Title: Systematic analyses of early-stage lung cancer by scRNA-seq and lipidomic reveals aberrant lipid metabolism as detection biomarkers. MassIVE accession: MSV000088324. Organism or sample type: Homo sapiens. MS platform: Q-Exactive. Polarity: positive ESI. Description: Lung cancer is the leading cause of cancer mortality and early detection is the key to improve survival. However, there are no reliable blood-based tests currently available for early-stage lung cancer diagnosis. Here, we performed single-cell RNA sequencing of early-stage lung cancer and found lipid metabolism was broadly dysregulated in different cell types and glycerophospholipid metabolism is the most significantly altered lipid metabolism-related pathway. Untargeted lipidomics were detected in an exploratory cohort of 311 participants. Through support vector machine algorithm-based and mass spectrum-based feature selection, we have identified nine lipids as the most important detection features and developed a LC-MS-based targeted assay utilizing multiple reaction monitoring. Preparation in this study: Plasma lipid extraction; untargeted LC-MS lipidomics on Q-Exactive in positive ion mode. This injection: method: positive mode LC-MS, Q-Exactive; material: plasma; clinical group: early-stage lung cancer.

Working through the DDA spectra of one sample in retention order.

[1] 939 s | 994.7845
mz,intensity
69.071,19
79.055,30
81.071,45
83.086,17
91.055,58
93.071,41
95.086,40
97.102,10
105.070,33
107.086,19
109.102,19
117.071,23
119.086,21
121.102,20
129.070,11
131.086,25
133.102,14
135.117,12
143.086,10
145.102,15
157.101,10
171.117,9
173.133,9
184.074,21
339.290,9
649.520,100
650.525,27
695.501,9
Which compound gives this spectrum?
Fragment formulas: 649.520 C43H69O4+, 91.055 C7H7+. Level 3: TG 62:13 | C65H100O6 | [M+NH4]+.

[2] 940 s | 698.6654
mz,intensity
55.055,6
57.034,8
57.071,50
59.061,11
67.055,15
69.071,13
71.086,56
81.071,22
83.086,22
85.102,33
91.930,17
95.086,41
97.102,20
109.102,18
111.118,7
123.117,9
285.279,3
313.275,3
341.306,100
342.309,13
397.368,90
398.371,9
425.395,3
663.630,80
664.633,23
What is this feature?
Main product ions: 397.368 C25H49O3+, 341.306 C21H41O3+. Level 3: DG 18:0_22:0 | C43H84O5 | [M+NH4]+.

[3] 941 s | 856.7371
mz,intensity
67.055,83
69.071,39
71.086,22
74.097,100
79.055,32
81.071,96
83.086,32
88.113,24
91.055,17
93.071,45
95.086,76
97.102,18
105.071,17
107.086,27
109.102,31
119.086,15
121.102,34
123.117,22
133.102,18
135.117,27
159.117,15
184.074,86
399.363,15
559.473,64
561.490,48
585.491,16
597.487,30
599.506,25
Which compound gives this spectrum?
Formula only (level 4): ion C54H98NO6+; adduct uncertain.

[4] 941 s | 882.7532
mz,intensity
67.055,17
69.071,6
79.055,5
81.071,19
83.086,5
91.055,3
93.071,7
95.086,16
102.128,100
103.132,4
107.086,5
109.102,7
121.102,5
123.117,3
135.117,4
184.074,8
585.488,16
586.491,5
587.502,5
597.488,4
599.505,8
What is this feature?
Ion formula C56H100NO6+; adduct and structure open. Estimated probability 0.99.

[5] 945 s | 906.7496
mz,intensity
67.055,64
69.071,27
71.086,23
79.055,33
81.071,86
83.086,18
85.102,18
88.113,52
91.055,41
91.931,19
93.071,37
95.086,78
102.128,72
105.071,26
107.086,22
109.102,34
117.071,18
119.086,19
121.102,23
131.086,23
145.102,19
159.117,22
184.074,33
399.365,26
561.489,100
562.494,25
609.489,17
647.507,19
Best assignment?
Assigned ions: 561.489 C36H65O4+, 95.086 C7H11+, 81.071 C6H9+. Formula only (level 4): ion C58H100NO6+; adduct uncertain.

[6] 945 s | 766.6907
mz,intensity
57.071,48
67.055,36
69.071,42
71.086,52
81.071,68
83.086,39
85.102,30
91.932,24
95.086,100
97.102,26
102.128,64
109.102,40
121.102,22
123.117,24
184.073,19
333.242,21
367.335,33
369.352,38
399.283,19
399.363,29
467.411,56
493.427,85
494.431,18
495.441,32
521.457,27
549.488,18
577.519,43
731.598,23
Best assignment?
Peaks explained: 493.427 C31H57O4+, 95.086 C7H11+, 81.071 C6H9+. Ion formula C47H92NO6+; adduct and structure open. Estimated probability 0.99.

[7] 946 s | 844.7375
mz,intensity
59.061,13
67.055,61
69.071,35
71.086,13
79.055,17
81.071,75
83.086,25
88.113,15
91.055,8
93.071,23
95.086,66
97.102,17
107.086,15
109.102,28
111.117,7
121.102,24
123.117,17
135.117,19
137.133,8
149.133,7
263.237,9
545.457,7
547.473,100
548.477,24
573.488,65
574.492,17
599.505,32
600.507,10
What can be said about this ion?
Fragments: 573.488 C37H65O4+, 547.473 C35H63O4+, 95.086 C7H11+, 81.071 C6H9+, 69.071 C5H9+, 67.055 C5H7+. Ion formula C53H98NO6+; adduct and structure open. Estimated probability 1.00.

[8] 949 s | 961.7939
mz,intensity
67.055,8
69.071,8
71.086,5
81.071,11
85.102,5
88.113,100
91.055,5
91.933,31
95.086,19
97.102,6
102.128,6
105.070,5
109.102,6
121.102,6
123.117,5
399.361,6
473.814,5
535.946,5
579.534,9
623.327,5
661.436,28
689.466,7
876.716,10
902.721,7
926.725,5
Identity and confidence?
Ion formula C61H105N2O6+; adduct and structure open. This ion alone may not settle the call. Estimated probability 0.96.

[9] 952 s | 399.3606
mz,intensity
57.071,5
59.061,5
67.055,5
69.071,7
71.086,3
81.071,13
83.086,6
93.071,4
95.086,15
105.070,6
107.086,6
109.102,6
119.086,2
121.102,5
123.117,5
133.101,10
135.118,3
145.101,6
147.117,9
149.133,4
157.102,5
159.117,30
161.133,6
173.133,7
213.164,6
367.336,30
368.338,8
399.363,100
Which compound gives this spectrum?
Peaks explained: 367.336 C27H43+, 159.117 C12H15+, 147.117 C11H15+, 133.101 C10H13+, 95.086 C7H11+, 81.071 C6H9+. Ion formula C28H47O+; adduct and structure open. Estimated probability 0.99.

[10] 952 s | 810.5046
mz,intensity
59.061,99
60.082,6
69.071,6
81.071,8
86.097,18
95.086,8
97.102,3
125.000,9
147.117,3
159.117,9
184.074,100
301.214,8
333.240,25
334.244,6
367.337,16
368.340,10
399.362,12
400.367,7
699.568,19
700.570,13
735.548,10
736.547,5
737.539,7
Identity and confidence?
Assigned ions: 399.362 C28H47O+, 367.337 C27H43+, 184.074 C5H15NO4P+, 86.097 C5H12N+. The ion is best explained as C47H73NO8P+.

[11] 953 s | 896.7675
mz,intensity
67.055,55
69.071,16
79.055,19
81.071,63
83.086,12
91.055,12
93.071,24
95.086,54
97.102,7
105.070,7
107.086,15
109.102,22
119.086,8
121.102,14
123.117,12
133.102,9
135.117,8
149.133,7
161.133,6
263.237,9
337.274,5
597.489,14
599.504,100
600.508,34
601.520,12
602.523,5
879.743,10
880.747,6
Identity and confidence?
Fragments: 599.504 C39H67O4+, 81.071 C6H9+. Level 3: TG 54:6 | C57H98O6 | [M+NH4]+. Sum composition; the individual chains are not resolved.

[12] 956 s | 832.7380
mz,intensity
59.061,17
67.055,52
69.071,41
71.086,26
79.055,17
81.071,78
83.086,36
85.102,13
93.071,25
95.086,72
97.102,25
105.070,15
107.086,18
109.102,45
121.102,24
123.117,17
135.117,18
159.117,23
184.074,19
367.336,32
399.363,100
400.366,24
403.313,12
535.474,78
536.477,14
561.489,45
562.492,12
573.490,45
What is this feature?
Fragments: 535.474 C34H63O4+, 399.363 C28H47O+, 81.071 C6H9+. [M+NH4]+ of TG 49:3, C52H94O6 (rule-based lipid annotation). Only the total of carbons and double bonds is known.

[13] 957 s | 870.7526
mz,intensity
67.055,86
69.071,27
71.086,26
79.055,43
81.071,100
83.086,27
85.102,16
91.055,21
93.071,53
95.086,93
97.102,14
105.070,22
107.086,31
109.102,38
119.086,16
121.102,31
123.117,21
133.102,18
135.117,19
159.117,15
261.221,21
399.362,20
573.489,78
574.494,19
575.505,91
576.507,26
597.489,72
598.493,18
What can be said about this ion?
Assigned ions: 575.505 C37H67O4+, 95.086 C7H11+, 81.071 C6H9+. [M+NH4]+ of TG 52:5, C55H96O6 (rule-based lipid annotation). Only the total of carbons and double bonds is known.

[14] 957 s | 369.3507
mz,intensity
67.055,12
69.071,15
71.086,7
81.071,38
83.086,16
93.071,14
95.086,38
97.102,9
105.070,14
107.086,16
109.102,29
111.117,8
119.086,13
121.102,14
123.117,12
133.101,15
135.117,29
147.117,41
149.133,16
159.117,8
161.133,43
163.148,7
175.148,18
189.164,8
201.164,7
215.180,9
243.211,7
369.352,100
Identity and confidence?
Main product ions: 161.133 C12H17+, 147.117 C11H15+, 135.117 C10H15+, 109.102 C8H13+, 95.086 C7H11+, 81.071 C6H9+. Ion formula C27H45+; adduct and structure open. Class: Steroids and steroid derivatives. Estimated probability 1.00.

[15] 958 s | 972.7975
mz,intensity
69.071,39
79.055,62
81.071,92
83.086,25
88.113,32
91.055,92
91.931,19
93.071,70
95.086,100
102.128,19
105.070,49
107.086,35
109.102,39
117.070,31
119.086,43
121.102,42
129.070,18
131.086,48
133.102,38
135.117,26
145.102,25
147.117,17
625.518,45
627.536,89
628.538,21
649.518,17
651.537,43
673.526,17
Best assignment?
Peaks explained: 95.086 C7H11+, 91.055 C7H7+, 81.071 C6H9+. Ion formula C63H106NO6+; adduct and structure open. Estimated probability 1.00.

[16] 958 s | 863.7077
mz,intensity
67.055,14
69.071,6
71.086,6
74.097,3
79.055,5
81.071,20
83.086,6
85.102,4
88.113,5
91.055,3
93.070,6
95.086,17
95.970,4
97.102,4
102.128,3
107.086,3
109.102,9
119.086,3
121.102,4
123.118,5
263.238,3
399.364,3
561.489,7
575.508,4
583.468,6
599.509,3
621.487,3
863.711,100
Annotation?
Assigned ions: 95.086 C7H11+, 81.071 C6H9+, 67.055 C5H7+. Ion formula probably C54H96NaO6+.

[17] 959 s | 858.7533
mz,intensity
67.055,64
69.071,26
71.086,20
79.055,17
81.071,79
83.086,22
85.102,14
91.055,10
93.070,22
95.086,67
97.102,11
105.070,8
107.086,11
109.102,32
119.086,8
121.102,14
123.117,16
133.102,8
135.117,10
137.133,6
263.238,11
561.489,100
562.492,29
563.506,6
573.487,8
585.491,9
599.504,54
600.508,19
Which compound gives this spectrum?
Peaks explained: 561.489 C36H65O4+, 81.071 C6H9+. Lipid: TG 51:4 (C54H96O6, [M+NH4]+). Sum composition; the individual chains are not resolved.

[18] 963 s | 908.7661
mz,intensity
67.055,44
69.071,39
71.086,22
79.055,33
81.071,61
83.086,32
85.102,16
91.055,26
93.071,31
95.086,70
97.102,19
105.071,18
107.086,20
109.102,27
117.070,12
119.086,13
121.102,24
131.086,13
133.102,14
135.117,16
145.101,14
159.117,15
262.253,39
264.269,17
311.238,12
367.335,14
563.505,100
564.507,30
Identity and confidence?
Main product ions: 563.505 C36H67O4+, 95.086 C7H11+, 81.071 C6H9+, 67.055 C5H7+. Ion formula C58H102NO6+; adduct and structure open. Estimated probability 1.00.

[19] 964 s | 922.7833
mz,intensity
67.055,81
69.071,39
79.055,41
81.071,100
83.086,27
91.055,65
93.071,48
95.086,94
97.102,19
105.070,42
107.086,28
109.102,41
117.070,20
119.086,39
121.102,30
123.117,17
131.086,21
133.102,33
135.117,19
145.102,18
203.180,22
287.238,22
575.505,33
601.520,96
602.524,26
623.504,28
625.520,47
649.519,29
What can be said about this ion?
Fragments: 601.520 C39H69O4+, 95.086 C7H11+, 81.071 C6H9+. Lipid: TG 56:7 (C59H100O6, [M+NH4]+).

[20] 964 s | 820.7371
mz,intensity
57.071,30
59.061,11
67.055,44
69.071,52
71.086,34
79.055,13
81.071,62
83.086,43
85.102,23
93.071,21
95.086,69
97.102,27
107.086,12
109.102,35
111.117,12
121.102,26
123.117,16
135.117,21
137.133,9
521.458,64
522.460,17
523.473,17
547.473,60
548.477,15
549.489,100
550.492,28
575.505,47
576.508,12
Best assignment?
Main product ions: 549.489 C35H65O4+, 521.458 C33H61O4+, 95.086 C7H11+. Lipid: TG 48:2 (C51H94O6, [M+NH4]+). Sum composition; the individual chains are not resolved.
